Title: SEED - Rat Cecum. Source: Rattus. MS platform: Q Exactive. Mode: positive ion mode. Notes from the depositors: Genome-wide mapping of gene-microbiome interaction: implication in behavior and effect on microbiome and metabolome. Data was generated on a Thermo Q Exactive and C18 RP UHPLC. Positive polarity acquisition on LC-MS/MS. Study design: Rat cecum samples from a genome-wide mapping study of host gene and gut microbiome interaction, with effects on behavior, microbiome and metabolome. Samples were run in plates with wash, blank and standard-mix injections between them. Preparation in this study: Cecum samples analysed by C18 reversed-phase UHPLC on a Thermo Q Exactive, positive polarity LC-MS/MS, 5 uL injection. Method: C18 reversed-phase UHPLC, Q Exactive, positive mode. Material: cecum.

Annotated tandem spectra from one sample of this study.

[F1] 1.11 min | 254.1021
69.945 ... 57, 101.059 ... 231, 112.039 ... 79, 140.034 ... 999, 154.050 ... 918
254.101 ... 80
The ion is C12H16NO5+. Class: Pyridines and derivatives. Confidence 0.99.
Peaks: 254.101 C12H16NO5+ precursor; 154.050 C7H8NO3+; 140.034 C6H6NO3+; 112.039 C5H6NO2+; 101.059 C5H9O2+

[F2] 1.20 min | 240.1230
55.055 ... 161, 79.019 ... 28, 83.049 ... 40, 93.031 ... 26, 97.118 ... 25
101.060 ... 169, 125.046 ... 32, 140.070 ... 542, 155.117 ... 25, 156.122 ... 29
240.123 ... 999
The ion is C12H18NO4+. Confidence 0.99.
Ranked candidates for C12H17NO4 [M+H]+: CCc1c(O)c(=O)ccn1CCCCC(=O)O (in silico), p=17%; not listed, p=83%
Peaks: 240.123 C12H18NO4+ precursor; 140.070 C7H10NO2+; 101.060 C5H9O2+; 83.049 C5H7O+; 55.055 C4H7+

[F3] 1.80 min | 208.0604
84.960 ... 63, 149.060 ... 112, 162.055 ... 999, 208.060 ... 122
Likely formula C10H9NO4 ([M+H]+, ion C10H10NO4+). Confidence 0.91.
Peaks: 208.060 C10H10NO4+ precursor; 162.055 C9H8NO2+ (loss of CH2O2); 149.060 C9H9O2+ (loss of CHNO2)

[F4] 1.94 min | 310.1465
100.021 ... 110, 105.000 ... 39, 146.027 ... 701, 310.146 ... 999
Likely formula C16H23NO3S ([M+H]+, ion C16H24NO3S+). Class: Carboxylic acids and derivatives. Confidence 0.98.
Ranked candidates for C16H23NO3S [M+H]+: CCC(C)(C)c1ccc(OCC2NC(C(=O)O)CS2)cc1, p=16%; Cc1ccc(C(C)(C)C)c(OCC2NC(C(=O)O)CS2)c1, p=4%; not listed, p=80%
Peaks: 310.146 C16H24NO3S+ precursor; 146.027 C5H8NO2S+; 105.000 C3H5O2S+; 100.021 C4H6NS+

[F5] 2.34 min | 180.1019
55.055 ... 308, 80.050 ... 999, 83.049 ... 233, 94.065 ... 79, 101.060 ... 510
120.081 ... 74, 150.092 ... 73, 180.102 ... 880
The ion is C10H14NO2+. Confidence 1.00.
Ranked candidates for C10H14NO2 [M]+: carboxybutylpyridinium, O=C(O)CCCC[n+]1ccccc1, p=29%; not listed, p=71%
Peaks: 180.102 C10H14NO2+ precursor; 150.092 C9H12NO+ (loss of CH2O); 120.081 C8H10N+ (loss of C2H4O2); 101.060 C5H9O2+ (loss of C5H5N); 94.065 C6H8N+ (loss of C4H6O2); 83.049 C5H7O+ (loss of C5H7NO); 80.050 C5H6N+; 55.055 C4H7+

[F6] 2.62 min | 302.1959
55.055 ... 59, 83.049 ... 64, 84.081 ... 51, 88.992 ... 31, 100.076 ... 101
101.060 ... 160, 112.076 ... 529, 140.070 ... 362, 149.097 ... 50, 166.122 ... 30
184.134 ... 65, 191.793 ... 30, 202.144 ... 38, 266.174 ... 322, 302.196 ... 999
Likely formula C15H27NO5 ([M+H]+, ion C15H28NO5+). Class: Fatty Acyls. Confidence 0.93.
Peaks: 302.196 C15H28NO5+ precursor; 266.174 C15H24NO3+ (loss of 2 H2O); 202.144 C10H20NO3+; 166.122 C10H16NO+; 149.097 C10H13O+; 140.070 C7H10NO2+; 112.076 C6H10NO+; 101.060 C5H9O2+; 100.076 C5H10NO+; 84.081 C5H10N+; 83.049 C5H7O+; 55.055 C4H7+

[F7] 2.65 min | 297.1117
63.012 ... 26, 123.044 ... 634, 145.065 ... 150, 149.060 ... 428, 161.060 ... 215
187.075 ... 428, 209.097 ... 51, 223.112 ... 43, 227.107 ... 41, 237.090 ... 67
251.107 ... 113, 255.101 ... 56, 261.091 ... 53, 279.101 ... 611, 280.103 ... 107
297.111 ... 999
The ion is C18H17O4+. Confidence 1.00.
Peaks: 297.111 C18H17O4+ precursor; 279.101 C18H15O3+ (loss of H2O); 261.091 C18H13O2+ (loss of 2 H2O); 255.101 C16H15O3+ (loss of C2H2O); 251.107 C17H15O2+ (loss of CH2O2); 237.090 C16H13O2+ (loss of C2H4O2); 227.107 C15H15O2+ (loss of C3H2O2); 223.112 C16H15O+ (loss of C2H2O3); 187.075 C12H11O2+; 161.060 C10H9O2+; 149.060 C9H9O2+; 145.065 C10H9O+; 123.044 C7H7O2+

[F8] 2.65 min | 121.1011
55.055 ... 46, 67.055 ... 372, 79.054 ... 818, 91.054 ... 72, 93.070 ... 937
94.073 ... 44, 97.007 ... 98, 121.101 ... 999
The ion is C9H13+. Confidence 1.00.
Peaks: 121.101 C9H13+ precursor; 93.070 C7H9+ (loss of C2H4); 91.054 C7H7+ (loss of C2H6); 79.054 C6H7+ (loss of C3H6); 67.055 C5H7+ (loss of C4H6); 55.055 C4H7+ (loss of C5H6)

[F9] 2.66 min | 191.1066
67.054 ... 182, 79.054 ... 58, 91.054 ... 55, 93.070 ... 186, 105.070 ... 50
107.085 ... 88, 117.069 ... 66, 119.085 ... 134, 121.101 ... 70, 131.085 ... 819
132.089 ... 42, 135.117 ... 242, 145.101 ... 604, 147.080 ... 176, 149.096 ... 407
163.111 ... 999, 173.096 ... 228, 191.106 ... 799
The ion is C12H15O2+. Confidence 1.00.
Peaks: 191.106 C12H15O2+ precursor; 173.096 C12H13O+ (loss of H2O); 163.111 C11H15O+ (loss of CO); 149.096 C10H13O+ (loss of C2H2O); 147.080 C10H11O+ (loss of C2H4O); 145.101 C11H13+ (loss of CH2O2); 135.117 C10H15+ (loss of C2O2); 131.085 C10H11+ (loss of C2H4O2); 121.101 C9H13+ (loss of C3H2O2); 119.085 C9H11+ (loss of C3H4O2); 117.069 C9H9+ (loss of C3H6O2); 107.085 C8H11+ (loss of C4H4O2); 105.070 C8H9+ (loss of C4H6O2); 93.070 C7H9+ (loss of C5H6O2); 91.054 C7H7+; 79.054 C6H7+; 67.054 C5H7+

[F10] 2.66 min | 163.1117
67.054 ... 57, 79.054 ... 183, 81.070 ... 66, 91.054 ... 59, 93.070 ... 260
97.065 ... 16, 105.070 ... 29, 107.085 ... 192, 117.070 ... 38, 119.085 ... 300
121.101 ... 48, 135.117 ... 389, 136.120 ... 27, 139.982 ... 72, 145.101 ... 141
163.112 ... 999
The ion is C11H15O+. Confidence 1.00.
Peaks: 163.112 C11H15O+ precursor; 145.101 C11H13+ (loss of H2O); 135.117 C10H15+ (loss of CO); 121.101 C9H13+ (loss of C2H2O); 119.085 C9H11+ (loss of C2H4O); 117.070 C9H9+ (loss of C2H6O); 107.085 C8H11+ (loss of C3H4O); 105.070 C8H9+ (loss of C3H6O); 97.065 C6H9O+ (loss of C5H6); 93.070 C7H9+ (loss of C4H6O); 91.054 C7H7+ (loss of C4H8O); 81.070 C6H9+ (loss of C5H6O); 79.054 C6H7+ (loss of C5H8O); 67.054 C5H7+ (loss of C6H8O)

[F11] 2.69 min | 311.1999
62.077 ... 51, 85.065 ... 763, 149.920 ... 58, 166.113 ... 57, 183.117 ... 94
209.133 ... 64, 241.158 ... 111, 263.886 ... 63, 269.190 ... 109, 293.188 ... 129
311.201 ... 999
The ion is C21H27O2+. Confidence 0.99.
Ranked candidates: CC(=O)C1CC=C2C3=C(CCC21C)C1(C)CCC(=O)C=C1CC3 as [M+H]+, p=26%; CC(=O)C1CCC2C3C=CC4=CC(=O)CCC4(C)C3C(O)CC12C as [M+H-H2O]+, p=9%; 12ss-Hydroxy-pregna-4,6-dien-3,20-dion, CC(=O)C1CCC2C3C=CC4=CC(=O)CCC4(C)C3CC(O)C12C as [M+H-H2O]+, p=8%; not listed, p=57%
Peaks: 311.201 C21H27O2+ precursor; 269.190 C19H25O+ (loss of C2H2O); 241.158 C17H21O+ (loss of C4H6O); 209.133 C16H17+; 183.117 C14H15+; 85.065 C5H9O+

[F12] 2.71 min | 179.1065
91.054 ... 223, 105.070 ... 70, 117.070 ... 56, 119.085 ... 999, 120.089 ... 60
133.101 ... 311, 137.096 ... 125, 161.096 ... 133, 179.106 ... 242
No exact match. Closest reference: 3-hydroxy-4,6-nonadienoic acid, CCC=CC=CC(O)CC(=O)O ([M+H-H2O]+ 153.0910), shifted by +26.0157 (+C2H2). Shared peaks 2, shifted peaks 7. Ion formula C11H15O2+. Probably C2H2 more (two carbons and a double bond); the site is not known. The scaffold is a hypothesis.
Peaks: 179.106 C11H15O2+ precursor; 161.096 C11H13O+ (loss of H2O); 137.096 C9H13O+ (loss of C2H2O); 133.101 C10H13+ (loss of CH2O2); 119.085 C9H11+ (loss of C2H4O2); 117.070 C9H9+ (loss of C2H6O2); 105.070 C8H9+ (loss of C3H6O2); 91.054 C7H7+ (loss of C4H8O2)

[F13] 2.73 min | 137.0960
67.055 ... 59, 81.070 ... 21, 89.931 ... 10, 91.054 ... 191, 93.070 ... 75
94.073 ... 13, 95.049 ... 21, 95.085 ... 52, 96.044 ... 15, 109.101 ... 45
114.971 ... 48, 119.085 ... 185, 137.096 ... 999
The ion is C9H13O+. Confidence 1.00.
Peaks: 137.096 C9H13O+ precursor; 119.085 C9H11+ (loss of H2O); 109.101 C8H13+ (loss of CO); 95.085 C7H11+ (loss of C2H2O); 95.049 C6H7O+ (loss of C3H6); 93.070 C7H9+ (loss of C2H4O); 91.054 C7H7+ (loss of C2H6O); 81.070 C6H9+ (loss of C3H4O); 67.055 C5H7+ (loss of C4H6O)

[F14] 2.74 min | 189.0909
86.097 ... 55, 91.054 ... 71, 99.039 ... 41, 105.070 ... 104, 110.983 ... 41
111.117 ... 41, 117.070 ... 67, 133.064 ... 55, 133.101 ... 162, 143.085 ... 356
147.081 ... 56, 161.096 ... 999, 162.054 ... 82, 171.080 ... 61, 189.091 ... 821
The ion is C12H13O2+. Confidence 1.00.
Peaks: 189.091 C12H13O2+ precursor; 171.080 C12H11O+ (loss of H2O); 161.096 C11H13O+ (loss of CO); 147.081 C10H11O+ (loss of C2H2O); 143.085 C11H11+ (loss of CH2O2); 133.101 C10H13+ (loss of C2O2); 133.064 C9H9O+ (loss of C3H4O); 117.070 C9H9+ (loss of C3H4O2); 105.070 C8H9+ (loss of C4H4O2); 91.054 C7H7+ (loss of C5H6O2)

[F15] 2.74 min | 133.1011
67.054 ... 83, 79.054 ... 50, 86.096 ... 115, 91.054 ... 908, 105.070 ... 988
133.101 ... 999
Formula only (level 4): ion C10H13+; adduct uncertain. Co-elutes with F12, which gives this ion as a fragment: possibly formed in the source.
Peaks: 133.101 C10H13+ precursor; 105.070 C8H9+ (loss of C2H4); 91.054 C7H7+ (loss of C3H6); 79.054 C6H7+ (loss of C4H6); 67.054 C5H7+ (loss of C5H6)

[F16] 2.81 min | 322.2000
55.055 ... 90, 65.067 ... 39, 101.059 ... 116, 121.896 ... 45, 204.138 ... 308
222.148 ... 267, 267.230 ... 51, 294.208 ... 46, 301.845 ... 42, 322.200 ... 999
The ion is C18H28NO4+. Confidence 1.00.
Peaks: 322.200 C18H28NO4+ precursor; 222.148 C13H20NO2+; 204.138 C13H18NO+; 101.059 C5H9O2+; 55.055 C4H7+

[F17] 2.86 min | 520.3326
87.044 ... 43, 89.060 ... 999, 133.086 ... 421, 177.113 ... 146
[M+NH4]+, C22H46O12, OCCOCCOCCOCCOCCOCCOCCOCCOCCOCCOCCO, undecaethylene glycol [level 2]. Belongs to Organooxygen compounds.
Peaks: 177.113 C8H17O4+; 133.086 C6H13O3+; 89.060 C4H9O2+; 87.044 C4H7O2+

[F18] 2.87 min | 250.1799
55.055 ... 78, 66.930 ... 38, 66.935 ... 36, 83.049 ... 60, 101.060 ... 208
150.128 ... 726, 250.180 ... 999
The ion is C15H24NO2+. Confidence 1.00.
Peaks: 250.180 C15H24NO2+ precursor; 150.128 C10H16N+; 101.060 C5H9O2+; 83.049 C5H7O+; 55.055 C4H7+

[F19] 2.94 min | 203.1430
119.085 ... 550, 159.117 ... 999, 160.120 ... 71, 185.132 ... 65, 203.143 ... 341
The ion is C14H19O+. May be an in-source fragment. Confidence 0.99.
Peaks: 203.143 C14H19O+ precursor; 185.132 C14H17+ (loss of H2O); 159.117 C12H15+ (loss of C2H4O); 119.085 C9H11+ (loss of C5H8O)

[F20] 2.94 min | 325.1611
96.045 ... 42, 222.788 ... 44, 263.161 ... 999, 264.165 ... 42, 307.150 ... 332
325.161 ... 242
Likely formula C15H26O6 ([M+Na]+, ion C15H26NaO6+). Confidence 0.99.
Peaks: 325.161 C15H26NaO6+ precursor; 263.161 C14H24NaO3+ (loss of CH2O3)

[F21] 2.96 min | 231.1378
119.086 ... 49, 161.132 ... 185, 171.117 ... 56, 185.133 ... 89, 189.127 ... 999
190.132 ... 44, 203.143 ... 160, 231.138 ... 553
The ion is C15H19O2+. Confidence 1.00.
Peaks: 231.138 C15H19O2+ precursor; 203.143 C14H19O+ (loss of CO); 189.127 C13H17O+ (loss of C2H2O); 185.133 C14H17+ (loss of CH2O2); 171.117 C13H15+ (loss of C2H4O2); 161.132 C12H17+ (loss of C3H2O2); 119.086 C9H11+

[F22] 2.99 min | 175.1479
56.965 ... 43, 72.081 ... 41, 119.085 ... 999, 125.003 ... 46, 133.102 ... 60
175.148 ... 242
The ion is C13H19+. Confidence 0.99.
Peaks: 175.148 C13H19+ precursor; 133.102 C10H13+ (loss of C3H6); 119.085 C9H11+ (loss of C4H8)

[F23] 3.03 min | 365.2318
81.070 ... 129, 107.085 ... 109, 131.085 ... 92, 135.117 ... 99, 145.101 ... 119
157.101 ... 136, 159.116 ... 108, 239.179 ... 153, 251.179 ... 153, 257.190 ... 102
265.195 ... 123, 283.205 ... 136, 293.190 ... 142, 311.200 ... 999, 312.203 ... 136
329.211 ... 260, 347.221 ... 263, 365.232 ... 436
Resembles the [M+H]+ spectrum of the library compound (CC(CCC(=O)O)C1CCC2C3C(=O)C(O)C4CC(O)CCC4(C)C3CCC12C, m/z 407.2792); the precursor differs by -C3H6. 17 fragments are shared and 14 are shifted. Likely C21H32O5, observed as [M+H]+. The link is tentative.
Peaks: 365.232 C21H33O5+ precursor; 347.221 C21H31O4+ (loss of H2O); 329.211 C21H29O3+ (loss of 2 H2O); 311.200 C21H27O2+ (loss of 3 H2O); 293.190 C21H25O+ (loss of H8O4); 283.205 C20H27O+ (loss of CH6O4); 265.195 C20H25+; 251.179 C19H23+; 239.179 C18H23+; 159.116 C12H15+; 157.101 C12H13+; 145.101 C11H13+; 135.117 C10H15+; 131.085 C10H11+; 107.085 C8H11+; 81.070 C6H9+

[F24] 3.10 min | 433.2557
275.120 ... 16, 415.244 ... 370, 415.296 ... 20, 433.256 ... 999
The ion is C23H38NaO6+. Confidence 0.93.
Peaks: 433.256 C23H38NaO6+ precursor; 415.244 C23H36NaO5+ (loss of H2O)

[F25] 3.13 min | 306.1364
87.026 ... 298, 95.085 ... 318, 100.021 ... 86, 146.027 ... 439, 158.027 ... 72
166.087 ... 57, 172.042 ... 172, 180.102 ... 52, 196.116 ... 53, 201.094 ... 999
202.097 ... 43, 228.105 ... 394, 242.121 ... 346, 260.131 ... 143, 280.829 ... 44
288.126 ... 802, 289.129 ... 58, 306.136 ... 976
Likely formula C13H23NO5S ([M+H]+, ion C13H24NO5S+). Class: Carboxylic acids and derivatives. Confidence 0.99.
Peaks: 306.136 C13H24NO5S+ precursor; 288.126 C13H22NO4S+ (loss of H2O); 260.131 C12H22NO3S+ (loss of CH2O2); 242.121 C12H20NO2S+ (loss of CH2O2 + H2O); 228.105 C11H18NO2S+ (loss of C2H6O3); 201.094 C10H17O2S+; 196.116 C11H18NS+; 180.102 C10H14NO2+; 172.042 C7H10NO2S+; 166.087 C9H12NO2+; 158.027 C6H8NO2S+; 146.027 C5H8NO2S+; 100.021 C4H6NS+; 95.085 C7H11+; 87.026 C4H7S+

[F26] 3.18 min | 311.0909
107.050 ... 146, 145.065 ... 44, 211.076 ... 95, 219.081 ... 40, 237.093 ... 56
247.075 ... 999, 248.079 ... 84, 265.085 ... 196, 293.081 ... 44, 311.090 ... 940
Likely formula C18H14O5 ([M+H]+, ion C18H15O5+). Confidence 0.97.
Peaks: 311.090 C18H15O5+ precursor; 293.081 C18H13O4+ (loss of H2O); 265.085 C17H13O3+ (loss of CH2O2); 247.075 C17H11O2+ (loss of CH2O2 + H2O); 219.081 C16H11O+ (loss of C2H4O4); 211.076 C14H11O2+; 145.065 C10H9O+; 107.050 C7H7O+

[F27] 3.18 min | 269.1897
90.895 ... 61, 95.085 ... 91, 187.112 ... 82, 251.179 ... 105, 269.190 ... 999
The ion is C19H25O+. Confidence 0.98.
Ranked candidates: 6-Dehydrotestosterone, CC12CCC(=O)C=C1C=CC1C2CCC2(C)C(O)CCC12 as [M+H-H2O]+, p=20%; CC1(C)CC(=O)C=C2CCC3C(=C21)C=CC1CCCC13 as [M+H]+, p=11%; OC12CCCCCC1CCC1c3ccccc3C=CC12 as [M+H]+, p=6%; not listed, p=63%
Peaks: 269.190 C19H25O+ precursor; 251.179 C19H23+ (loss of H2O); 187.112 C13H15O+ (loss of C6H10); 95.085 C7H11+

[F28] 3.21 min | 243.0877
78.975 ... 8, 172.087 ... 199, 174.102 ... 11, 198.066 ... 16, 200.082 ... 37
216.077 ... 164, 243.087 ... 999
[M+H]+ of C12H10N4O2: lumichrome, Cc1cc2nc3[nH]c(=O)[nH]c(=O)c3nc2cc1C. Class: Pteridines and derivatives. Confidence 0.95.
Ranked candidates for C12H10N4O2 [M+H]+: lumichrome, Cc1cc2nc3[nH]c(=O)[nH]c(=O)c3nc2cc1C, p=95%; not listed, p=5%
Peaks: 243.087 C12H11N4O2+ precursor; 216.077 C11H10N3O2+ (loss of HCN); 200.082 C11H10N3O+ (loss of HNCO); 198.066 C11H8N3O+ (loss of CH3NO); 172.087 C10H10N3+ (loss of C2HNO2)

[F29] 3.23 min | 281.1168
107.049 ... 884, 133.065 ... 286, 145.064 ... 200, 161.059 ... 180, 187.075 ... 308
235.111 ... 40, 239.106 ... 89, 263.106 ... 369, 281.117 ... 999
The ion is C18H17O3+. Confidence 1.00.
Peaks: 281.117 C18H17O3+ precursor; 263.106 C18H15O2+ (loss of H2O); 239.106 C16H15O2+ (loss of C2H2O); 235.111 C17H15O+ (loss of CH2O2); 187.075 C12H11O2+ (loss of C6H6O); 161.059 C10H9O2+; 145.064 C10H9O+; 133.065 C9H9O+; 107.049 C7H7O+
